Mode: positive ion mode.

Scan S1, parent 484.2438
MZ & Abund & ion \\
359.160 & 999 & C19H23N2O5+ (loss of C7H11NO) \\
331.165 & 242 & C18H23N2O4+ (loss of C8H11NO2) \\
271.145 & 104 & C16H19N2O2+ \\
360.163 & 104 &  \\
152.070 & 100 & C8H10NO2+ \\
95.061 & 83 & C5H7N2+ \\
126.091 & 77 & C7H12NO+ \\
180.100 & 65 &  \\
83.086 & 62 & C6H11+ \\
112.088 & 52 & C5H10N3+ \\
365.963 & 43 &  \\
95.086 & 40 & C7H11+ \\
218.956 & 34 &  \\
55.055 & 34 &  \\
110.060 & 34 &  \\
Assignment: The ion is C26H34N3O6+. Class: Tetrapyrroles and derivatives. Estimated probability 0.98. RT 4.1 min.

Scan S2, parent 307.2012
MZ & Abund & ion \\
182.117 & 999 & C10H16NO2+ (loss of C7H11NO) \\
122.097 & 370 & C8H12N+ (loss of C9H15NO3) \\
247.180 & 180 & C15H23N2O+ (loss of C2H4O2) \\
164.107 & 99 & C10H14NO+ (loss of C7H13NO2) \\
126.091 & 85 & C7H12NO+ (loss of C10H15NO2) \\
307.202 & 81 & C17H27N2O3+ precursor \\
83.086 & 55 & C6H11+ \\
183.121 & 48 &  \\
Assignment: Best ion formula, uncertain: C17H27N2O3+. Estimated probability 0.51. RT 4.1 min.

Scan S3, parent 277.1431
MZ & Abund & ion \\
231.138 & 999 & C15H19O2+ (loss of CH2O2) \\
259.133 & 728 & C16H19O3+ (loss of H2O) \\
241.122 & 378 & C16H17O2+ (loss of 2 H2O) \\
165.091 & 341 & C10H13O2+ (loss of C6H8O2) \\
189.091 & 327 & C12H13O2+ (loss of C4H8O2) \\
217.122 & 283 & C14H17O2+ (loss of C2H4O2) \\
215.107 & 237 & C14H15O2+ (loss of C2H6O2) \\
277.143 & 236 & C16H21O4+ precursor \\
93.070 & 155 & C7H9+ (loss of C9H12O4) \\
213.127 & 153 & C15H17O+ (loss of CH2O2 + H2O) \\
203.106 & 145 & C13H15O2+ (loss of C3H6O2) \\
189.127 & 124 & C13H17O+ (loss of C3H4O3) \\
151.075 & 120 & C9H11O2+ (loss of C7H10O2) \\
226.098 & 114 &  \\
139.075 & 98 & C8H11O2+ (loss of C8H10O2) \\
185.132 & 93 & C14H17+ (loss of C2H4O4) \\
203.143 & 89 & C14H19O+ (loss of C2H2O3) \\
216.114 & 77 &  \\
Assignment: Likely formula C16H20O4 ([M+H]+, ion C16H21O4+). Estimated probability 0.85. RT 4.1 min.
Chance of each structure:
CC1=C(C)C(=O)C(CCC2(C)CCC(=O)O2)=C(C)C1=O as [M+H]+: 0.21
CC(=CCC1=C(C)C(=O)C(C)=C(C)C1=O)CCC(=O)O as [M+H]+: 0.16
Tocopheronic acid, CC1=C(C)C(=O)C(CCC(C)(O)CCC(=O)O)=C(C)C1=O as [M+H-H2O]+: 0.07
none of these: 0.56

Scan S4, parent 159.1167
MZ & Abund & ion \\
159.117 & 999 & C12H15+ precursor \\
131.086 & 238 & C10H11+ (loss of C2H4) \\
117.070 & 138 & C9H9+ (loss of C3H6) \\
144.093 & 104 & C11H12+• \\
146.962 & 56 &  \\
105.070 & 54 & C8H9+ (loss of C4H6) \\
91.055 & 46 & C7H7+ (loss of C5H8) \\
55.935 & 46 &  \\
128.951 & 44 &  \\
119.086 & 30 & C9H11+ (loss of C3H4) \\
129.070 & 30 & C10H9+ (loss of C2H6) \\
113.964 & 27 &  \\
157.101 & 26 &  \\
135.946 & 21 &  \\
90.948 & 20 &  \\
130.077 & 20 &  \\
67.055 & 18 & C5H7+ (loss of C7H8) \\
72.938 & 16 &  \\
Assignment: The ion is C12H15+. Estimated probability 1.00. RT 4.1 min.

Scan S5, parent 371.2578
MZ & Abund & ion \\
353.247 & 999 & C24H33O2+ (loss of H2O) \\
371.258 & 983 & C24H35O3+ precursor \\
227.179 & 321 & C17H23+ (loss of C7H12O3) \\
159.117 & 297 & C12H15+ \\
335.236 & 244 & C24H31O+ (loss of 2 H2O) \\
211.148 & 231 & C16H19+ (loss of C8H16O3) \\
157.101 & 216 & C12H13+ \\
145.101 & 211 & C11H13+ \\
95.086 & 187 & C7H11+ \\
147.117 & 161 & C11H15+ \\
81.070 & 151 & C6H9+ \\
197.133 & 149 & C15H17+ (loss of C9H18O3) \\
270.198 & 147 & C19H26O+• \\
107.086 & 141 & C8H11+ \\
133.101 & 137 & C10H13+ \\
252.187 & 132 & C19H24+• \\
105.070 & 129 & C8H9+ \\
185.132 & 125 & C14H17+ (loss of C10H18O3) \\
Assignment: The ion is C24H35O3+. Class: Steroids and steroid derivatives. Estimated probability 1.00. RT 4.2 min.

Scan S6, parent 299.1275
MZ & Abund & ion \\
133.065 & 999 & C9H9O+ (loss of C9H10O3) \\
107.049 & 745 & C7H7O+ (piece *Cc1cccc(O)c1) \\
263.106 & 185 & C18H15O2+ (loss of 2 H2O) \\
281.117 & 119 & C18H17O3+ (loss of H2O) \\
245.096 & 78 & C18H13O+ (loss of 3 H2O) \\
145.065 & 74 & C10H9O+ (loss of C8H10O3) \\
149.060 & 74 & C9H9O2+ (loss of C9H10O2) \\
299.127 & 66 & C18H19O4+ precursor \\
235.112 & 55 & C17H15O+ (loss of CH2O2 + H2O) \\
159.080 & 46 & C11H11O+ (loss of C7H8O3) \\
121.065 & 46 & C8H9O+ (loss of C10H10O3) \\
134.068 & 45 &  \\
105.070 & 40 & C8H9+ (loss of C10H10O4) \\
Assignment: C18H18O4, seen as [M+H]+. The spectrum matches Enterolactone, O1CC(Cc2cccc(O)c2)C(Cc2cccc(O)c2)C1=O (MSI level 2). Class: Lignans, neolignans and related compounds / Furanoid lignans. RT 4.2 min.

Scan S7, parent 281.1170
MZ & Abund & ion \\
133.065 & 999 & C9H9O+ (loss of C9H8O2) \\
281.117 & 236 & C18H17O3+ precursor \\
263.106 & 164 & C18H15O2+ (loss of H2O) \\
149.060 & 92 & C9H9O2+ (loss of C9H8O) \\
245.096 & 72 & C18H13O+ (loss of 2 H2O) \\
107.049 & 61 & C7H7O+ (loss of C11H10O2) \\
134.068 & 43 &  \\
Assignment: The ion is C18H17O3+. Class: Furanoid lignans. Estimated probability 0.98. RT 4.2 min.
Chance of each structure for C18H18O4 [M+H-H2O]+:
Enterolactone, O=C1OCC(Cc2cccc(O)c2)C1Cc1cccc(O)c1: 0.30
none of these: 0.70

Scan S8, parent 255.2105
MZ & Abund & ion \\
255.211 & 999 & C19H27+ precursor \\
159.117 & 179 & C12H15+ (loss of C7H12) \\
107.050 & 145 &  \\
95.086 & 141 & C7H11+ (loss of C12H16) \\
81.070 & 119 & C6H9+ (loss of C13H18) \\
145.101 & 118 & C11H13+ (loss of C8H14) \\
173.133 & 117 & C13H17+ (loss of C6H10) \\
107.085 & 107 & C8H11+ (loss of C11H16) \\
109.101 & 104 & C8H13+ (loss of C11H14) \\
199.149 & 89 & C15H19+ (loss of C4H8) \\
105.070 & 84 & C8H9+ (loss of C11H18) \\
161.132 & 81 & C12H17+ (loss of C7H10) \\
131.086 & 80 & C10H11+ (loss of C9H16) \\
185.133 & 77 & C14H17+ (loss of C5H10) \\
240.126 & 67 &  \\
209.133 & 64 &  \\
147.117 & 63 & C11H15+ (loss of C8H12) \\
181.100 & 60 &  \\
Assignment: The ion is C19H27+. Estimated probability 1.00. RT 4.2 min.

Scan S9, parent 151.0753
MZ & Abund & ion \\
151.075 & 999 & C9H11O2+ precursor \\
123.081 & 283 & C8H11O+ (loss of CO) \\
95.086 & 191 & C7H11+ (loss of C2O2) \\
67.055 & 65 & C5H7+ (loss of C4H4O2) \\
105.070 & 38 & C8H9+ (loss of CH2O2) \\
93.070 & 21 & C7H9+ (loss of C2H2O2) \\
81.070 & 17 & C6H9+ (loss of C3H2O2) \\
95.050 & 16 & C6H7O+ (loss of C3H4O) \\
108.057 & 13 &  \\
79.055 & 12 & C6H7+ (loss of C3H4O2) \\
69.034 & 12 & C4H5O+ (loss of C5H6O) \\
124.084 & 12 &  \\
107.086 & 11 & C8H11+ (loss of CO2) \\
83.050 & 10 & C5H7O+ (loss of C4H4O) \\
55.055 & 10 & C4H7+ (loss of C5H4O2) \\
96.089 & 9 &  \\
133.101 & 9 &  \\
Assignment: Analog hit: 4-Methylcatechol | Cc1ccc(O)c(O)c1 | [M+H]+ | delta +26.0157 | +C2H2. So [M+H]+ of C9H10O2. Probably C2H2 more (two carbons and a double bond); the site is not known. The link is tentative. RT 4.2 min.

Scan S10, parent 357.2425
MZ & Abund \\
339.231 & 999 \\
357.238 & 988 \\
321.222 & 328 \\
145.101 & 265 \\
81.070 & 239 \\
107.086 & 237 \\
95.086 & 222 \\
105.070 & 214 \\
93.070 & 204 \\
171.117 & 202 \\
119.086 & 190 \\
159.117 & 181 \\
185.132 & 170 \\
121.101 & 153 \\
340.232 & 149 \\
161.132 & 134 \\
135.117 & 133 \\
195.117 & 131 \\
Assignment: Unknown. RT 4.3 min.

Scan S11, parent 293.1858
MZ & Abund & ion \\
168.102 & 999 & C9H14NO2+ (loss of C7H11NO) \\
108.081 & 322 & C7H10N+ (loss of C9H15NO3) \\
150.091 & 118 & C9H12NO+ (loss of C7H13NO2) \\
83.086 & 62 & C6H11+ \\
81.070 & 57 & C6H9+ \\
293.182 & 56 &  \\
93.070 & 53 & C7H9+ \\
55.055 & 51 & C4H7+ \\
95.086 & 48 & C7H11+ (loss of C9H14N2O3) \\
126.091 & 48 & C7H12NO+ (loss of C9H13NO2) \\
169.105 & 47 &  \\
109.101 & 47 & C8H13+ (loss of C8H12N2O3) \\
67.055 & 45 & C5H7+ \\
121.101 & 41 & C9H13+ (loss of C7H12N2O3) \\
133.101 & 39 &  \\
151.112 & 37 &  \\
105.070 & 36 &  \\
275.175 & 35 &  \\
Assignment: The ion is C16H25N2O3+. Estimated probability 0.98. RT 4.3 min.

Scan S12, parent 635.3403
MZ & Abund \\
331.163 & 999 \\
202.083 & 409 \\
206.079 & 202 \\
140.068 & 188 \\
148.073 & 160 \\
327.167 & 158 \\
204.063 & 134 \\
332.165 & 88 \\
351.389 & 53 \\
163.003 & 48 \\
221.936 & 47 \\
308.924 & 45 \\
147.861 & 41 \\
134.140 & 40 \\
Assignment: No annotation. RT 4.3 min.

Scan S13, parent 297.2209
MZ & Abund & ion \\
297.221 & 999 & C21H29O+ precursor \\
279.210 & 277 & C21H27+ (loss of H2O) \\
251.179 & 265 & C19H23+ (loss of C2H6O) \\
129.070 & 246 & C10H9+ (loss of C11H20O) \\
157.101 & 171 & C12H13+ (loss of C9H16O) \\
197.132 & 153 & C15H17+ (loss of C6H12O) \\
95.086 & 145 & C7H11+ \\
209.132 & 131 & C16H17+ (loss of C5H12O) \\
239.179 & 131 & C18H23+ (loss of C3H6O) \\
169.101 & 130 & C13H13+ (loss of C8H16O) \\
143.086 & 129 & C11H11+ (loss of C10H18O) \\
145.101 & 127 & C11H13+ (loss of C10H16O) \\
195.117 & 120 & C15H15+ (loss of C6H14O) \\
107.086 & 110 & C8H11+ (loss of C13H18O) \\
131.086 & 101 & C10H11+ (loss of C11H18O) \\
159.117 & 100 & C12H15+ (loss of C9H14O) \\
133.101 & 94 & C10H13+ (loss of C11H16O) \\
121.101 & 94 & C9H13+ (loss of C12H16O) \\
Assignment: The ion is C21H29O+. Class: Steroids and steroid derivatives. Estimated probability 1.00. RT 4.3 min.

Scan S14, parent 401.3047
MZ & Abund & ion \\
401.306 & 999 & C26H41O3+ precursor \\
383.294 & 580 & C26H39O2+ (loss of H2O) \\
95.086 & 244 & C7H11+ \\
159.116 & 208 & C12H15+ \\
129.091 & 196 & C7H13O2+ \\
145.101 & 179 & C11H13+ \\
111.081 & 170 & C7H11O+ \\
133.101 & 149 & C10H13+ \\
109.101 & 149 & C8H13+ \\
93.071 & 146 & C7H9+ \\
113.096 & 145 & C7H13O+ \\
81.070 & 145 & C6H9+ \\
365.284 & 145 & C26H37O+ (loss of 2 H2O) \\
213.163 & 140 &  \\
199.149 & 138 & C15H19+ \\
121.102 & 135 & C9H13+ \\
107.085 & 132 & C8H11+ \\
173.133 & 131 & C13H17+ \\
Assignment: The ion is C26H41O3+. Class: Steroids and steroid derivatives. Estimated probability 1.00. RT 4.4 min.

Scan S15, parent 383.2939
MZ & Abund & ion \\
383.294 & 999 & C26H39O2+ precursor \\
159.117 & 306 & C12H15+ \\
81.070 & 302 & C6H9+ \\
147.118 & 296 & C11H15+ \\
95.086 & 269 & C7H11+ \\
161.131 & 225 &  \\
109.101 & 221 & C8H13+ \\
365.245 & 216 &  \\
133.102 & 215 & C10H13+ \\
107.086 & 206 & C8H11+ \\
105.070 & 190 & C8H9+ \\
93.071 & 190 & C7H9+ \\
364.243 & 179 &  \\
135.117 & 175 & C10H15+ \\
133.065 & 174 & C9H9O+ \\
353.879 & 170 &  \\
119.086 & 168 & C9H11+ \\
322.261 & 156 &  \\
Assignment: The ion is C26H39O2+. Class: Steroids and steroid derivatives. Estimated probability 0.97. RT 4.4 min.
Chance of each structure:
Quingestrone, CC(=O)C1CCC2C3CC=C4C=C(OC5CCCC5)CCC4(C)C3CCC12C as [M+H]+: 0.23
CC=C1C(O)C2C(CCC3(C)C(C(C)CCC(=O)O)CCC23)C2(C)CCC(O)CC12 as [M+H-2H2O]+: 0.05
CCCCC(=O)OC1CCC2(C)C(=CCC3C2CCC2(C)C(C(C)=O)CCC32)C1 as [M+H-H2O]+: 0.05
C=C1CCC2C(=CCC3C2CCC2(C)C(C(C)CC=CC(=O)OC)CCC32)C1 as [M+H]+: 0.04
none of these: 0.63

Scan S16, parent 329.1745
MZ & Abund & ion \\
283.169 & 999 & C19H23O2+ (loss of CH2O2) \\
161.060 & 605 & C10H9O2+ (loss of C10H16O2) \\
237.164 & 548 & C18H21+ (loss of C2H4O4) \\
329.177 & 461 & C20H25O4+ precursor \\
255.211 & 376 &  \\
161.132 & 242 & C12H17+ (loss of C8H8O4) \\
95.086 & 181 & C7H11+ \\
81.070 & 176 & C6H9+ \\
173.132 & 176 & C13H17+ (loss of C7H8O4) \\
227.107 & 159 & C15H15O2+ (loss of C5H10O2) \\
145.101 & 156 & C11H13+ (loss of C9H12O4) \\
107.086 & 154 & C8H11+ \\
135.117 & 150 & C10H15+ (loss of C10H10O4) \\
175.148 & 144 & C13H19+ (loss of C7H6O4) \\
147.117 & 135 & C11H15+ (loss of C9H10O4) \\
121.101 & 129 & C9H13+ \\
133.101 & 125 & C10H13+ (loss of C10H12O4) \\
189.091 & 119 & C12H13O2+ (loss of C8H12O2) \\
Assignment: The ion is C20H25O4+. Estimated probability 1.00. RT 4.4 min.

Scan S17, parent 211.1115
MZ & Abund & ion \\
211.112 & 999 & C15H15O+ precursor \\
193.101 & 137 & C15H13+ (loss of H2O) \\
196.088 & 130 & C14H12O+• \\
183.117 & 87 & C14H15+ (loss of CO) \\
155.085 & 52 & C12H11+ (loss of C3H4O) \\
167.086 & 40 & C13H11+ (loss of C2H4O) \\
169.101 & 38 & C13H13+ (loss of C2H2O) \\
151.111 & 30 &  \\
181.064 & 29 &  \\
168.094 & 17 & C13H12+• \\
181.101 & 16 & C14H13+ (loss of CH2O) \\
69.034 & 15 & C4H5O+ (loss of C11H10) \\
178.077 & 13 &  \\
81.071 & 12 & C6H9+ (loss of C9H6O) \\
184.119 & 11 &  \\
167.072 & 10 &  \\
196.125 & 9 &  \\
55.055 & 8 & C4H7+ (loss of C11H8O) \\
Assignment: The ion is C15H15O+. Estimated probability 1.00. RT 4.4 min.

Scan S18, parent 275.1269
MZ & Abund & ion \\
275.127 & 999 & C16H19O4+ precursor \\
133.065 & 148 & C9H9O+ (loss of C7H10O3) \\
151.075 & 111 & C9H11O2+ (loss of C7H8O2) \\
179.070 & 99 & C10H11O3+ (loss of C6H8O) \\
162.067 & 68 & C10H10O2+• \\
161.060 & 47 & C10H9O2+ (loss of C6H10O2) \\
257.117 & 42 & C16H17O3+ (loss of H2O) \\
105.070 & 33 & C8H9+ (loss of C8H10O4) \\
69.070 & 23 & C5H9+ \\
149.060 & 21 & C9H9O2+ (loss of C7H10O2) \\
95.086 & 18 & C7H11+ (loss of C9H8O4) \\
95.050 & 18 & C6H7O+ (loss of C10H12O3) \\
159.116 & 16 &  \\
187.111 & 16 & C13H15O+ (loss of C3H4O3) \\
229.196 & 15 &  \\
229.123 & 15 & C15H17O2+ (loss of CH2O2) \\
150.091 & 15 &  \\
97.065 & 14 & C6H9O+ (loss of C10H10O3) \\
Assignment: The ion is C16H19O4+. Estimated probability 1.00. RT 4.4 min.

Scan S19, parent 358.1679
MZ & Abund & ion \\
261.148 & 999 & C16H21O3+ (loss of CH7NO2S) \\
243.138 & 712 & C16H19O2+ (loss of CH9NO3S) \\
341.142 & 316 & C17H25O5S+ (loss of NH3) \\
227.073 & 207 & C11H15O3S+ (loss of C6H13NO2) \\
81.070 & 110 & C6H9+ \\
99.044 & 109 & C5H7O2+ \\
215.143 & 90 & C15H19O+ (loss of C2H9NO4S) \\
244.141 & 64 &  \\
199.111 & 64 &  \\
95.086 & 63 & C7H11+ \\
135.117 & 61 & C10H15+ \\
93.070 & 57 & C7H9+ \\
133.101 & 54 & C10H13+ \\
131.085 & 50 & C10H11+ \\
105.070 & 46 & C8H9+ \\
147.118 & 43 & C11H15+ \\
148.088 & 43 &  \\
262.151 & 42 &  \\
Assignment: Likely formula C17H24O5S ([M+NH4]+, ion C17H28NO5S+). Estimated probability 0.94. RT 4.4 min.

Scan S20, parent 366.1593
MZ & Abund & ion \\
250.112 & 999 & C11H16N5S+ (loss of C5H8O3) \\
182.050 & 689 & C6H8N5S+ (loss of C10H16O3) \\
194.050 & 331 & C7H8N5S+ (loss of C9H16O3) \\
366.159 & 175 & C16H24N5O3S+ precursor \\
117.055 & 70 & C5H9O3+ \\
251.114 & 51 &  \\
99.044 & 48 & C5H7O2+ \\
Assignment: Likely formula C16H23N5O3S ([M+H]+, ion C16H24N5O3S+). Class: Purine nucleosides. Estimated probability 0.95. RT 4.4 min.
Chance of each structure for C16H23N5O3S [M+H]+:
CSc1nc(NCC=C(C)C)c2ncn(C3CC(O)C(CO)O3)c2n1 (in silico): 0.19
none of these: 0.81

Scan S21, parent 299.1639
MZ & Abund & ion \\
155.085 & 999 & C12H11+ (loss of C7H12O3) \\
299.164 & 838 & C19H23O3+ precursor \\
253.159 & 538 & C18H21O+ (loss of CH2O2) \\
211.148 & 287 & C16H19+ (loss of C3H4O3) \\
253.195 & 219 &  \\
145.101 & 178 & C11H13+ (loss of C8H10O3) \\
107.086 & 135 & C8H11+ (loss of C11H12O3) \\
131.086 & 123 & C10H11+ (loss of C9H12O3) \\
209.133 & 102 & C16H17+ (loss of C3H6O3) \\
171.117 & 99 & C13H15+ (loss of C6H8O3) \\
197.133 & 81 & C15H17+ (loss of C4H6O3) \\
109.101 & 78 & C8H13+ (loss of C11H10O3) \\
95.086 & 77 & C7H11+ \\
147.081 & 74 & C10H11O+ (loss of C9H12O2) \\
235.148 & 73 & C18H19+ (loss of CH2O2 + H2O) \\
133.101 & 67 & C10H13+ (loss of C9H10O3) \\
169.101 & 64 & C13H13+ (loss of C6H10O3) \\
197.096 & 60 & C14H13O+ (loss of C5H10O2) \\
Assignment: The ion is C19H23O3+. Estimated probability 1.00. RT 4.4 min.

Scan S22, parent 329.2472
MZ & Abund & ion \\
329.247 & 999 & C22H33O2+ precursor \\
255.210 & 961 & C19H27+ (loss of C3H6O2) \\
161.133 & 462 & C12H17+ (loss of C10H16O2) \\
147.117 & 325 & C11H15+ (loss of C11H18O2) \\
311.236 & 275 & C22H31O+ (loss of H2O) \\
175.148 & 242 & C13H19+ (loss of C9H14O2) \\
109.102 & 229 & C8H13+ \\
135.117 & 228 & C10H15+ (loss of C12H18O2) \\
107.086 & 218 & C8H11+ \\
121.101 & 214 & C9H13+ \\
95.086 & 209 & C7H11+ \\
145.101 & 208 & C11H13+ (loss of C11H20O2) \\
159.117 & 203 & C12H15+ (loss of C10H18O2) \\
81.070 & 199 & C6H9+ \\
173.132 & 199 & C13H17+ (loss of C9H16O2) \\
119.086 & 168 & C9H11+ \\
149.132 & 165 & C11H17+ (loss of C11H16O2) \\
283.169 & 161 &  \\
Assignment: The ion is C22H33O2+. May be an in-source fragment. Estimated probability 1.00. RT 4.5 min.

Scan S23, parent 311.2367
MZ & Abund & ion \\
311.236 & 999 & C22H31O+ precursor \\
253.195 & 465 & C19H25+ (loss of C3H6O) \\
293.226 & 290 & C22H29+ (loss of H2O) \\
217.159 & 202 & C15H21O+ (loss of C7H10) \\
201.163 & 151 & C15H21+ (loss of C7H10O) \\
241.195 & 124 & C18H25+ (loss of C4H6O) \\
95.086 & 101 & C7H11+ \\
145.101 & 91 & C11H13+ (loss of C11H18O) \\
133.101 & 86 & C10H13+ (loss of C12H18O) \\
147.117 & 81 & C11H15+ (loss of C11H16O) \\
199.148 & 78 & C15H19+ (loss of C7H12O) \\
187.148 & 72 & C14H19+ (loss of C8H12O) \\
185.132 & 70 & C14H17+ (loss of C8H14O) \\
159.117 & 67 & C12H15+ (loss of C10H16O) \\
81.070 & 61 & C6H9+ \\
203.143 & 58 & C14H19O+ (loss of C8H12) \\
107.086 & 57 & C8H11+ \\
93.070 & 51 & C7H9+ \\
Assignment: The ion is C22H31O+. Estimated probability 0.99. RT 4.5 min.

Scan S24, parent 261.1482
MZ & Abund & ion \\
215.143 & 999 & C15H19O+ (loss of CH2O2) \\
243.138 & 821 & C16H19O2+ (loss of H2O) \\
201.127 & 386 & C14H17O+ (loss of C2H4O2) \\
261.152 & 383 & C16H21O3+ precursor \\
163.075 & 332 & C10H11O2+ (loss of C6H10O) \\
199.112 & 203 & C14H15O+ (loss of C2H6O2) \\
173.096 & 200 & C12H13O+ (loss of C4H8O2) \\
99.044 & 188 & C5H7O2+ (loss of C11H14O) \\
133.101 & 186 & C10H13+ (loss of C6H8O3) \\
187.112 & 185 & C13H15O+ (loss of C3H6O2) \\
187.148 & 181 & C14H19+ (loss of C2H2O3) \\
147.081 & 175 & C10H11O+ (loss of C6H10O2) \\
215.179 & 174 &  \\
95.086 & 159 & C7H11+ (loss of C9H10O3) \\
55.055 & 144 & C4H7+ \\
159.117 & 138 & C12H15+ (loss of C4H6O3) \\
119.086 & 136 & C9H11+ (loss of C7H10O3) \\
173.133 & 125 & C13H17+ (loss of C3H4O3) \\
Assignment: The ion is C16H21O3+. Estimated probability 0.99. RT 4.5 min.

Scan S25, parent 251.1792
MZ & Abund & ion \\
251.179 & 999 & C19H23+ precursor \\
209.132 & 784 & C16H17+ (loss of C3H6) \\
167.086 & 243 & C13H11+ (loss of C6H12) \\
208.125 & 84 & C16H16+• \\
181.101 & 80 & C14H13+ (loss of C5H10) \\
210.136 & 59 &  \\
193.101 & 40 & C15H13+ (loss of C4H10) \\
195.117 & 29 &  \\
194.109 & 26 &  \\
Assignment: The ion is C19H23+. Estimated probability 1.00. RT 4.5 min.

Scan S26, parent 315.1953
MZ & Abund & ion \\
147.117 & 999 & C11H15+ (loss of C9H12O3) \\
315.195 & 957 & C20H27O3+ precursor \\
297.221 & 888 &  \\
269.189 & 757 & C19H25O+ (loss of CH2O2) \\
107.086 & 616 & C8H11+ \\
175.112 & 529 & C12H15O+ (loss of C8H12O2) \\
95.086 & 377 & C7H11+ \\
133.101 & 364 & C10H13+ (loss of C10H14O3) \\
253.195 & 359 & C19H25+ (loss of CH2O3) \\
159.117 & 343 & C12H15+ (loss of C8H12O3) \\
255.211 & 337 &  \\
157.101 & 330 & C12H13+ (loss of C8H14O3) \\
109.101 & 321 & C8H13+ \\
279.209 & 314 &  \\
145.101 & 304 & C11H13+ (loss of C9H14O3) \\
93.070 & 301 & C7H9+ \\
119.086 & 299 & C9H11+ (loss of C11H16O3) \\
251.179 & 298 & C19H23+ (loss of CH2O2 + H2O) \\
Assignment: The ion is C20H27O3+. Estimated probability 1.00. RT 4.5 min.

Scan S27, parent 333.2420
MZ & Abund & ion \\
147.117 & 999 & C11H15+ (loss of C10H18O3) \\
315.231 & 783 & C21H31O2+ (loss of H2O) \\
333.242 & 777 & C21H33O3+ precursor \\
297.221 & 482 & C21H29O+ (loss of 2 H2O) \\
107.086 & 418 & C8H11+ \\
109.102 & 329 & C8H13+ \\
105.070 & 312 & C8H9+ \\
81.070 & 285 & C6H9+ \\
159.117 & 248 & C12H15+ (loss of C9H18O3) \\
135.117 & 242 & C10H15+ (loss of C11H18O3) \\
95.086 & 239 & C7H11+ \\
119.086 & 227 & C9H11+ \\
145.101 & 225 & C11H13+ (loss of C10H20O3) \\
287.200 & 212 & C19H27O2+ (loss of C2H6O) \\
93.070 & 197 & C7H9+ \\
133.101 & 197 & C10H13+ \\
303.230 & 197 &  \\
255.211 & 194 & C19H27+ (loss of C2H6O3) \\
Assignment: Likely formula C21H32O3 ([M+H]+, ion C21H33O3+). Class: Steroids and steroid derivatives. Estimated probability 0.86. RT 4.5 min.
Chance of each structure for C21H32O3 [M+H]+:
Alfaxalone, CC(=O)C1CCC2C3CCC4CC(O)CCC4(C)C3C(=O)CC12C: 0.30
CC(=O)C1=CCC2C3CCC4CC(O)C(O)CC4(C)C3CCC12C: 0.13
21-Hydroxypregnenolone, CC12CCC(O)CC1=CCC1C2CCC2(C)C(C(=O)CO)CCC12: 0.12
CC(=O)C1CCC2C3CC(O)=C4CC(O)CCC4(C)C3CCC12C: 0.08
none of these: 0.37

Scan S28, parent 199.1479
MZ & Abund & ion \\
199.148 & 999 & C15H19+ precursor \\
143.085 & 210 & C11H11+ (loss of C4H8) \\
157.101 & 191 & C12H13+ (loss of C3H6) \\
171.117 & 78 & C13H15+ (loss of C2H4) \\
129.070 & 62 & C10H9+ (loss of C5H10) \\
74.097 & 58 &  \\
105.070 & 42 & C8H9+ (loss of C7H10) \\
56.966 & 40 &  \\
197.100 & 28 &  \\
131.086 & 27 & C10H11+ (loss of C5H8) \\
127.936 & 27 &  \\
155.085 & 25 & C12H11+ (loss of C3H8) \\
91.055 & 25 & C7H7+ (loss of C8H12) \\
74.875 & 25 &  \\
69.909 & 21 &  \\
Assignment: The ion is C15H19+. Estimated probability 1.00. RT 4.5 min.

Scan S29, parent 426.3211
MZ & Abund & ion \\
355.263 & 999 & C24H35O2+ (loss of H9NO3) \\
373.273 & 341 & C24H37O3+ (loss of 2 H2O + NH3) \\
337.252 & 295 & C24H33O+ (loss of H11NO4) \\
159.117 & 246 & C12H15+ \\
147.117 & 128 & C11H15+ \\
356.266 & 119 &  \\
145.102 & 117 & C11H13+ \\
161.132 & 114 & C12H17+ \\
95.086 & 111 & C7H11+ \\
173.132 & 110 & C13H17+ \\
107.086 & 95 & C8H11+ \\
81.070 & 93 & C6H9+ \\
109.102 & 86 & C8H13+ \\
319.241 & 83 &  \\
213.163 & 83 & C16H21+ \\
135.117 & 75 & C10H15+ \\
121.101 & 74 & C9H13+ \\
105.070 & 67 & C8H9+ \\
Assignment: [M+NH4]+ of C24H40O5. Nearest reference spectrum cholic acid, CC(CCC(=O)O)C1CCC2C3C(O)CC4CC(O)CCC4(C)C3CC(O)C12C; the fit is partial, so an isomer is as likely. RT 4.5 min.

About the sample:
Sample origin: Rattus norvegicus
Instrument: Q Exactive
Sample: treatment: control diet; extract: methanol-water methanol-water (1:1); time: time point 2; strain: Sprague Dawley; latitude and longitude as deposited: 42.06 N, 87.67 W; material: feces; method: C18 reverse phase, positive mode, Q Exactive
Project: ONR Primary - Stool and Plasma
